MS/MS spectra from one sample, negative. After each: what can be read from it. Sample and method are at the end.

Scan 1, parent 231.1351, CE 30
m/z 63.0395|2, 69.0243|6, 69.0275|3, 71.9309|2, 73.0406|8 = C2H5N2O-, 99.9259|5, 115.9201|7, 130.0871|46 = C6H12NO2-, 131.9293|3, 143.1187|16 = C7H15N2O- loss of C3H4O3, 143.9528|3, 175.9416|4, 186.9324|3, 187.1086|100 = C8H15N2O3- loss of C2H4O, 187.9425|3, 231.1348|23 = precursor.
ID: Ion C10H19N2O4-, likely [M-H]- of C10H20N2O4; structure open. Likely class: Carboxylic acids and derivatives. Estimated probability 0.98. tR 3.7 min.
Ranked candidates for C10H20N2O4 [M-H]-: Threonylleucine, CC(C)CC(NC(=O)C(N)C(C)O)C(=O)O 30%; Thr-Ile, CCC(C)C(NC(=O)C(N)C(C)O)C(=O)O 20%; none of these 50%

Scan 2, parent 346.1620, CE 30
m/z 74.0247|21 = C2H4NO2-, 82.0299|14 = C4H4NO-, 113.0355|32 = C4H5N2O2-, 118.0507|15 = C4H8NO3-, 131.0460|13 = C4H7N2O3-, 139.0880|13 = C7H11N2O-, 166.0872|12 = C9H12NO2-, 167.9314|6, 169.0985|14 = C8H13N2O2-, 179.1194|12 = C10H15N2O-, 183.1142|6 = C9H15N2O2-, 187.1090|11 = C8H15N2O3-, 205.0984|22 = C11H13N2O2-, 222.1246|8 = C11H16N3O2-, 223.1096|16, 240.1351|16 = C11H18N3O3-, 267.0986|75 = C12H15N2O5- loss of C2H9NO2, 284.1256|23 = C12H18N3O5- loss of C2H6O2, 311.1258|23, 328.1518|71 = C14H22N3O6- loss of H2O, 329.1551|6, 332.0827|6, 346.1623|100 = precursor.
ID: Ion C14H24N3O7-, likely [M-H]- of C14H25N3O7; structure open. Likely class: Polypeptides. Estimated probability 0.98. tR 3.7 min.
Ranked candidates for C14H25N3O7 [M-H]-: Asp-Ile-Thr, CCC(C)C(NC(=O)C(N)CC(=O)O)C(=O)NC(C(=O)O)C(C)O 16%; Asp-Leu-Thr, CC(C)CC(NC(=O)C(N)CC(=O)O)C(=O)NC(C(=O)O)C(C)O 16%; none of these 68%

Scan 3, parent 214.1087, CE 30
m/z 61.9881|6, 88.0403|25 = C3H6NO2-, 114.0557|8 = C5H8NO2-, 122.8941|22, 124.0763|11 = C7H10NO- loss of C3H6O3, 142.0871|67 = C7H12NO2- loss of C3H4O2, 186.8973|34, 214.1083|100 = precursor.
ID: Ion C10H16NO4-, likely [M-H]- of C10H17NO4; structure open. Likely class: Carboxylic acids and derivatives. Estimated probability 0.98. tR 3.8 min.

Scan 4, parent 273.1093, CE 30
m/z 71.0138|23 = C3H3O2-, 88.0402|36 = C3H6NO2-, 115.0035|36 = C4H3O4-, 115.0875|26 = C5H11N2O-, 116.0716|8 = C5H10NO2-, 132.0302|10 = C4H6NO4-, 140.0715|8 = C7H10NO2-, 143.1192|8 = C7H15N2O-, 157.0982|100 = C7H13N2O2-, 158.0821|28 = C7H12NO3-, 158.1019|5, 206.0458|9 = C10H8NO4- loss of CH9NO2, 229.1193|21 = C10H17N2O4- loss of CO2, 266.7979|4, 273.1090|96 = precursor.
ID: The ion is C11H17N2O6-. Estimated probability 1.00. tR 3.8 min.

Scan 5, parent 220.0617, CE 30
m/z 57.9864|6, 72.9930|61 = C2HO3-, 86.0788|6, 87.0087|16 = C3H3O3-, 88.8693|7, 131.0376|18 = C8H5NO-•, 132.0450|12 = C8H6NO- loss of C3H4O3, 146.0607|11 = C9H8NO- loss of C2H2O3, 158.0611|88 = C10H8NO- loss of CH2O3, 162.0425|18, 166.8695|6, 174.0556|88 = C10H8NO2- loss of CH2O2, 184.0410|15 = C11H6NO2- loss of 2 H2O, 202.0500|32 = C11H8NO3- loss of H2O, 220.0615|100 = precursor.
ID: The ion is C11H10NO4-. Likely class: Indoles and derivatives. Estimated probability 1.00. tR 3.9 min.

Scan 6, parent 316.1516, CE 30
m/z 61.9881|5, 88.0404|34 = C3H6NO2-, 96.0092|3, 96.0456|14 = C5H6NO-, 130.0876|3, 139.0874|11 = C7H11N2O-, 140.0719|4, 166.0873|18 = C9H12NO2-, 181.1621|3, 183.1139|12 = C9H15N2O2-, 193.1354|5 = C11H17N2O-, 200.7921|2, 201.1239|7 = C9H17N2O3-, 203.8839|5, 209.0941|3, 219.1139|8 = C12H15N2O2- loss of CH7NO4, 237.1250|7 = C12H17N2O3- loss of CH5NO3, 281.1142|100 = C13H17N2O5- loss of H2O + NH3, 282.1176|6, 298.1408|56 = C13H20N3O5- loss of H2O, 316.1504|30 = precursor.
ID: Ion C13H22N3O6-, likely [M-H]- of C13H23N3O6; structure open. Likely class: Polypeptides. Estimated probability 0.99. tR 3.9 min.
Ranked candidates for C13H23N3O6 [M-H]-: Asp-Leu-Ala, CC(C)CC(NC(=O)C(N)CC(=O)O)C(=O)NC(C)C(=O)O 30%; Asp-Ile-Ala, CCC(C)C(NC(=O)C(N)CC(=O)O)C(=O)NC(C)C(=O)O 12%; none of these 58%

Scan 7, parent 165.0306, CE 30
m/z 121.0406|100 = C6H5N2O- loss of CO2, 147.0455|3, 165.0307|7 = precursor.
ID: Ion C7H5N2O3-, likely [M-H]- of C7H6N2O3; structure open. Estimated probability 0.91. tR 4.0 min.

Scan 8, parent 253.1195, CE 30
m/z 61.9883|5, 94.0297|42 = C5H4NO-, 103.9201|4, 106.9434|3, 124.0403|71 = C6H6NO2-, 125.0432|3, 125.0580|2, 128.0719|5 = C6H10NO2-, 131.0291|2, 204.2332|2, 223.1083|6 = C11H15N2O3- loss of CH2O, 253.1191|100 = precursor.
ID: Ion C12H17N2O4-, likely [M-H]- of C12H18N2O4; structure open. Estimated probability 0.99. tR 4.0 min.
Ranked candidates for C12H18N2O4 [M-H]-: pyrraline, NC(CCCCn1c(C=O)ccc1CO)C(=O)O 23%; Pyridosine, Cc1cc(=O)c(O)cn1CCCCC(N)C(=O)O 6%; NC(CCCC[n+]1cc([O-])cc(CO)c1)C(=O)O 3%; CCCCC(Nn1c(C=O)ccc1CO)C(=O)O 3%; none of these 65%

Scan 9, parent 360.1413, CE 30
m/z 56.0325|3, 61.9883|36, 74.0489|3, 87.0563|6 = C3H7N2O-, 96.0089|7 = C4H2NO2-, 103.0587|4, 109.0166|33 = C5H3NO2-•, 113.0354|53 = C4H5N2O2-, 124.0407|4, 130.0876|11 = C6H12NO2-, 131.0460|69 = C4H7N2O3-, 140.1078|9 = C8H14NO-, 141.0668|4, 162.7975|4, 166.0871|22 = C9H12NO2-, 184.0982|8 = C9H14NO3-, 210.0769|100 = C10H12NO4-, 227.1033|4, 228.0882|9 = C10H14NO5-, 257.2853|4, 324.1203|28 = C14H18N3O6- loss of 2 H2O, 342.1301|42 = C14H20N3O7- loss of H2O, 360.1435|9 = precursor.
ID: The ion is C14H22N3O8-. Likely class: Polypeptides. Estimated probability 1.00. tR 4.2 min.

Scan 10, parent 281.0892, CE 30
m/z 52.0356|1, 54.0461|1, 69.0300|2, 69.0332|1, 79.0348|1, 108.0203|10 = C4H2N3O-, 109.0405|1, 134.0356|3 = C6H4N3O-, 164.0340|15 = C6H4N4O2-•, 165.0417|43 = C6H5N4O2-, 191.0574|19 = C8H7N4O2- loss of C3H6O3, 210.8522|1, 224.0683|1, 281.0889|100 = precursor.
ID: The ion is C11H13N4O5-. Likely class: Purine nucleosides. Estimated probability 1.00. tR 4.3 min.

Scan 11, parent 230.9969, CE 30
m/z 79.9571|3, 80.9651|3, 95.9519|3, 99.9256|5, 107.0502|16 = C7H7O-, 115.9205|3, 131.9023|2, 151.0400|100 = C8H7O3- loss of SO3, 152.0431|5, 187.0066|4, 187.9417|3, 208.8270|2, 230.9968|75 = precursor.
ID: Ion C8H7O6S-, likely [M-H]- of C8H8O6S; structure open. Estimated probability 0.99. tR 4.3 min.
Ranked candidates for C8H8O6S [M-H]-: 2-[4-(sulfooxy)phenyl]acetic acid, O=C(O)Cc1ccc(OS(=O)(=O)O)cc1 30%; 3-Hydroxyphenylaceitic acid sulfate, O=C(O)Cc1cccc(OS(=O)(=O)O)c1 4%; none of these 66%

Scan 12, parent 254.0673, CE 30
m/z 94.0297|19 = C5H4NO-, 124.0403|100 = C6H6NO2-, 125.0433|3, 210.0768|10 = C10H12NO4- loss of CO2, 236.0573|3, 254.0668|16 = precursor.
ID: Ion C11H12NO6-, likely [M-H]- of C11H13NO6; structure open. Estimated probability 0.98. tR 4.4 min.
Ranked candidates for C11H13NO6 [M-H]-: O=Cc1ccc(CO)n1C(CCC(=O)O)C(=O)O (in silico) 19%; 2-(3-hydroxy-2-methyl-4-oxo-1-pyridinyl)pentanedioic acid, Cc1c(O)c(=O)ccn1C(CCC(=O)O)C(=O)O 3%; none of these 78%

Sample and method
MS platform: Thermo Scientific Q Exactive Plus
